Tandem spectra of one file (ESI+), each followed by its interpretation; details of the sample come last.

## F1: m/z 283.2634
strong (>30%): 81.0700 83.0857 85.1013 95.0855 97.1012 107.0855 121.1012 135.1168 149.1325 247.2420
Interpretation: The ion is C18H35O2+. Estimated probability 1.00. Elutes at 10.7 min.
Peaks:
- 81.0700 C6H9+
- 83.0857 C6H11+
- 85.1013 C6H13+
- 95.0855 C7H11+
- 97.1012 C7H13+
- 107.0855 C8H11+
- 121.1012 C9H13+
- 135.1168 C10H15+
- 149.1325 C11H17+
- 247.2420 C18H31+

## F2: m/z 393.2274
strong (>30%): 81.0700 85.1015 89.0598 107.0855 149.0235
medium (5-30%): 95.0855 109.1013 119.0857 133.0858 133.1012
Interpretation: The ion is C22H33O6+. Estimated probability 0.98. Elutes at 10.7 min.
Peaks:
- 81.0700 C6H9+
- 85.1015 C6H13+
- 95.0855 C7H11+
- 107.0855 C8H11+
- 109.1013 C8H13+
- 119.0857 C9H11+
- 133.1012 C10H13+
- 149.0235 C8H5O3+

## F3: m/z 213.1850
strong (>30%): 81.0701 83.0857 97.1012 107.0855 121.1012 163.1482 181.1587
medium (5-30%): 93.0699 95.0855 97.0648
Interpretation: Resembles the [M+H-H2O]+ spectrum of 3-hydroxylauric acid (CCCCCCCCCC(O)CC(=O)O, m/z 199.1693); the precursor differs by +CH2. That gives C13H25O2+. Probably one more CH2 (methylated form or homolog); the site is not known. Elutes at 10.7 min.
Peaks:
- 81.0701 C6H9+
- 83.0857 C6H11+
- 93.0699 C7H9+
- 95.0855 C7H11+
- 97.0648 C6H9O+
- 97.1012 C7H13+
- 107.0855 C8H11+
- 163.1482 C12H19+
- 181.1587 C12H21O+

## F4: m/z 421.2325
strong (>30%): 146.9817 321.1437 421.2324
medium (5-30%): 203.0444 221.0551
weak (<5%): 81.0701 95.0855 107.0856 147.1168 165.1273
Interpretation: Ion C18H39NaO7P+, likely [M+Na]+ of C18H39O7P; structure open. Likely class: Organic phosphoric acids and derivatives. Estimated probability 0.94. Elutes at 10.5 min.
Structure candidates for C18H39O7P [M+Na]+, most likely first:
- Tri(butoxyethyl)phosphate, CCCCOCCOP(=O)(OCCOCCCC)OCCOCCCC, p=0.16
- something else, p=0.84
Peaks:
- 81.0701 C6H9+
- 95.0855 C7H11+
- 107.0856 C8H11+
- 146.9817 C2H5NaO4P+
- 147.1168 C11H15+
- 165.1273 C11H17O+
- 203.0444 C6H13NaO4P+
- 221.0551 C6H15NaO5P+
- 321.1437 C12H27NaO6P+
- 421.2324 C18H39NaO7P+ (precursor)

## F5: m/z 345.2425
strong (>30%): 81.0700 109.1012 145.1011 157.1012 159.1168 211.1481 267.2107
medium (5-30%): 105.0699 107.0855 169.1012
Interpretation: The ion is C22H33O3+. Estimated probability 1.00. Elutes at 10.5 min.
Peaks:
- 81.0700 C6H9+
- 105.0699 C8H9+
- 107.0855 C8H11+
- 109.1012 C8H13+
- 145.1011 C11H13+
- 157.1012 C12H13+
- 159.1168 C12H15+
- 169.1012 C13H13+
- 211.1481 C16H19+
- 267.2107 C20H27+

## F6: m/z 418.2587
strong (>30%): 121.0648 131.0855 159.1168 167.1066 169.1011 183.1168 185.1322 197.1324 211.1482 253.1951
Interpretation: The ion is C24H36NO5+. Estimated probability 0.99. Elutes at 10.6 min.
Peaks:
- 121.0648 C8H9O+
- 131.0855 C10H11+
- 159.1168 C12H15+
- 167.1066 C10H15O2+
- 169.1011 C13H13+
- 183.1168 C14H15+
- 185.1322 C14H17+
- 197.1324 C15H17+
- 211.1482 C16H19+
- 253.1951 C19H25+

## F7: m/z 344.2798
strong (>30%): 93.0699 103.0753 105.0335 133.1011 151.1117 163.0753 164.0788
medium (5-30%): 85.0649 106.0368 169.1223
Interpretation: The ion is C19H38NO4+. Estimated probability 0.97. Elutes at 10.5 min.
Peaks:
- 85.0649 C5H9O+
- 93.0699 C7H9+
- 103.0753 C5H11O2+
- 105.0335 C7H5O+
- 133.1011 C10H13+
- 151.1117 C10H15O+
- 163.0753 C10H11O2+
- 169.1223 C10H17O2+

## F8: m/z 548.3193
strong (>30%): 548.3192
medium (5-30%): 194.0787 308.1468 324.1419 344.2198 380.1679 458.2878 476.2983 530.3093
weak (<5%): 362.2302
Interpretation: Ion C28H47NNaO8+, likely [M+Na]+ of C28H47NO8; structure open. Estimated probability 0.97. Elutes at 10.7 min.
Structure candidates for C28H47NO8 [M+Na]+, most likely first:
- Tumonoic Acid B, CCCCCCCC=C(C)C(O)C(C)C(=O)N1CCCC1C(=O)OC(C(=O)OC(C)C(=O)O)C(C)CC, p=0.50
- something else, p=0.50
Peaks:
- 194.0787 C8H13NNaO3+
- 308.1468 C14H23NNaO5+
- 324.1419 C14H23NNaO6+
- 344.2198 C19H31NNaO3+
- 362.2302 C19H33NNaO4+
- 380.1679 C17H27NNaO7+
- 458.2878 C25H41NNaO5+
- 476.2983 C25H43NNaO6+
- 530.3093 C28H45NNaO7+
- 548.3192 C28H47NNaO8+ (precursor)

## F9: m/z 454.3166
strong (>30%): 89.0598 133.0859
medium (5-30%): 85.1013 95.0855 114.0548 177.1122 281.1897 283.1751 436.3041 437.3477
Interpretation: Ion formula probably C25H44NO6+. Estimated probability 0.52. Elutes at 10.6 min.
Peaks:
- 85.1013 C6H13+
- 95.0855 C7H11+

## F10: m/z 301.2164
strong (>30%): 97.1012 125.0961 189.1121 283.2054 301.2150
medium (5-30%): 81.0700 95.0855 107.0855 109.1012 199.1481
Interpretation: The ion is C20H29O2+. Estimated probability 1.00. Elutes at 10.7 min.
Peaks:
- 81.0700 C6H9+
- 95.0855 C7H11+
- 97.1012 C7H13+
- 107.0855 C8H11+
- 109.1012 C8H13+
- 125.0961 C8H13O+
- 199.1481 C15H19+
- 283.2054 C20H27O+
- 301.2150 C20H29O2+ (precursor)

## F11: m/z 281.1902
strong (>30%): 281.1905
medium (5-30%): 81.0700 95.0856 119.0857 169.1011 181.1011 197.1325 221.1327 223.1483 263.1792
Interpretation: The ion is C20H25O+. Estimated probability 1.00. Elutes at 10.5 min.
Peaks:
- 81.0700 C6H9+
- 95.0856 C7H11+
- 119.0857 C9H11+
- 169.1011 C13H13+
- 181.1011 C14H13+
- 197.1325 C15H17+
- 221.1327 C17H17+
- 223.1483 C17H19+
- 263.1792 C20H23+
- 281.1905 C20H25O+ (precursor)

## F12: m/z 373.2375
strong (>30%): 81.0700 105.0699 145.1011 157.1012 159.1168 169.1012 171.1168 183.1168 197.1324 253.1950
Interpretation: The ion is C23H33O4+. Estimated probability 1.00. Elutes at 10.8 min.
Peaks:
- 81.0700 C6H9+
- 105.0699 C8H9+
- 145.1011 C11H13+
- 157.1012 C12H13+
- 159.1168 C12H15+
- 169.1012 C13H13+
- 171.1168 C13H15+
- 183.1168 C14H15+
- 197.1324 C15H17+
- 253.1950 C19H25+

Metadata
Source given for the study: environmental samples
Acquired on: Q Exactive
Preparation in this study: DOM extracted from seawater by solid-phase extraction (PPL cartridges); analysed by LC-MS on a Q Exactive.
This injection: material: coral reef seawater dissolved organic matter; method: Q Exactive LC-MS; setting: coral reef; extract: solid-phase extraction (PPL)
Data set: DOM - Curacao Coral Reef
Accession: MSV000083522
